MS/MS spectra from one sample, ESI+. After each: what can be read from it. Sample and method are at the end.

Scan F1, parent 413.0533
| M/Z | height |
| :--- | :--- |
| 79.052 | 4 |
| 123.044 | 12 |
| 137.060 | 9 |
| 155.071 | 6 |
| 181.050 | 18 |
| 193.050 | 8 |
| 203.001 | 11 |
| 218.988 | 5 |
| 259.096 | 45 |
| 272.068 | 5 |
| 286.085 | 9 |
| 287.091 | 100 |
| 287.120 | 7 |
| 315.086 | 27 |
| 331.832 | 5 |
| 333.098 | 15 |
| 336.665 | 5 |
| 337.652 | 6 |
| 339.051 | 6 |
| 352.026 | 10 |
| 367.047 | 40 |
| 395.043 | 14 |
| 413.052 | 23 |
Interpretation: Best formula C17H16O10S as [M+H]+; not identified further. It comes off at 5.7 min.
Assigned peaks: 123.044: C7H7O2+; 137.060: C8H9O2+; 155.071: C8H11O3+; 181.050: C9H9O4+; 193.050: C10H9O4+; 203.001: C7H7O5S+; 259.096: C15H15O4+; 287.091: C16H15O5+; 315.086: C17H15O6+ loss of H2O4S; 367.047: C16H15O8S+ loss of CH2O2; 395.043: C17H15O9S+ loss of H2O; 413.052: C17H17O10S+ precursor

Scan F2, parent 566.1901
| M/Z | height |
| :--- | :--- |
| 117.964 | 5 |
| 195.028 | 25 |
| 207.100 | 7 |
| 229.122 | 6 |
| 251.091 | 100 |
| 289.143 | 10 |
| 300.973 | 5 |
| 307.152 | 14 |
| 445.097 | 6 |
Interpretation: Unassigned. It comes off at 6.3 min.

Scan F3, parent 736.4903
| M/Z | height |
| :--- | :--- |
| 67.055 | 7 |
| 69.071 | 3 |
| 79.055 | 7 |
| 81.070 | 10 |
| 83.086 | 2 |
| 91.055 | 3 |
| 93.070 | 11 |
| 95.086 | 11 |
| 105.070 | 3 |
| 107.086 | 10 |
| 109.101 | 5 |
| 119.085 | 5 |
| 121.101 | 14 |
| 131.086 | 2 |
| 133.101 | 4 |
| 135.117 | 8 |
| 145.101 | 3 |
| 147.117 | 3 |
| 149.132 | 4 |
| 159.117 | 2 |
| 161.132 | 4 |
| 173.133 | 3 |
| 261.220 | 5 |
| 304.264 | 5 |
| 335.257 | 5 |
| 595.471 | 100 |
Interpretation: Fragments are those of a phosphatidylethanolamine. Mass fits PE 36:6, C41H70NO8P, as [M+H]+. It comes off at 7.8 min.
Assigned peaks: 67.055: C5H7+; 79.055: C6H7+; 81.070: C6H9+; 93.070: C7H9+; 95.086: C7H11+; 107.086: C8H11+; 109.101: C8H13+; 119.085: C9H11+; 121.101: C9H13+; 133.101: C10H13+; 135.117: C10H15+; 149.132: C11H17+; 261.220: C18H29O+; 304.264: C20H34NO+; 595.471: C39H63O4+

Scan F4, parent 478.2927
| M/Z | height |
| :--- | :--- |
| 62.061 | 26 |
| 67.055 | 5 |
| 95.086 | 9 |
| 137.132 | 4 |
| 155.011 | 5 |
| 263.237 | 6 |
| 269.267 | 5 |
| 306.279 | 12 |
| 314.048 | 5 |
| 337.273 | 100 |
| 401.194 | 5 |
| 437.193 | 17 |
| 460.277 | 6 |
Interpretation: Level 3: LPE 18:2 | C23H44NO7P | [M+H]+. It comes off at 7.8 min.
Assigned peaks: 62.061: C2H8NO+; 67.055: C5H7+; 95.086: C7H11+; 137.132: C10H17+; 155.011: C3H8O5P+; 263.237: C18H31O+; 306.279: C20H36NO+; 337.273: C21H37O3+

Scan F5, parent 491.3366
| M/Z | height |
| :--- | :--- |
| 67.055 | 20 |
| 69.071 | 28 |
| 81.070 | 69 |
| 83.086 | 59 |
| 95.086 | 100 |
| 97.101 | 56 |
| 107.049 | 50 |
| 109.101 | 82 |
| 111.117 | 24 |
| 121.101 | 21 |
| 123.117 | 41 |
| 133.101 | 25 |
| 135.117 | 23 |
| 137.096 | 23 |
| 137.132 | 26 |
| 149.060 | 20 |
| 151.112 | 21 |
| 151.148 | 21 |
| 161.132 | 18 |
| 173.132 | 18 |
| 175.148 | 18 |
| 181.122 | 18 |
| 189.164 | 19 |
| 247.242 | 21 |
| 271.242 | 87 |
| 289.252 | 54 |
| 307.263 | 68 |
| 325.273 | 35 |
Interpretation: Ion formula probably C29H47O6+. It comes off at 8.1 min.
Assigned peaks: 67.055: C5H7+; 69.071: C5H9+; 81.070: C6H9+; 83.086: C6H11+; 95.086: C7H11+; 97.101: C7H13+; 107.049: C7H7O+; 109.101: C8H13+; 111.117: C8H15+; 121.101: C9H13+; 123.117: C9H15+; 133.101: C10H13+; 135.117: C10H15+; 137.096: C9H13O+; 137.132: C10H17+; 149.060: C9H9O2+; 151.112: C10H15O+; 151.148: C11H19+; 161.132: C12H17+; 173.132: C13H17+; 175.148: C13H19+; 181.122: C11H17O2+; 189.164: C14H21+; 247.242: C18H31+; 271.242: C20H31+; 289.252: C20H33O+; 307.263: C20H35O2+

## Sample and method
Species: Adromischus cristatus
Mass spectrometer: Orbitrap Fusion
Study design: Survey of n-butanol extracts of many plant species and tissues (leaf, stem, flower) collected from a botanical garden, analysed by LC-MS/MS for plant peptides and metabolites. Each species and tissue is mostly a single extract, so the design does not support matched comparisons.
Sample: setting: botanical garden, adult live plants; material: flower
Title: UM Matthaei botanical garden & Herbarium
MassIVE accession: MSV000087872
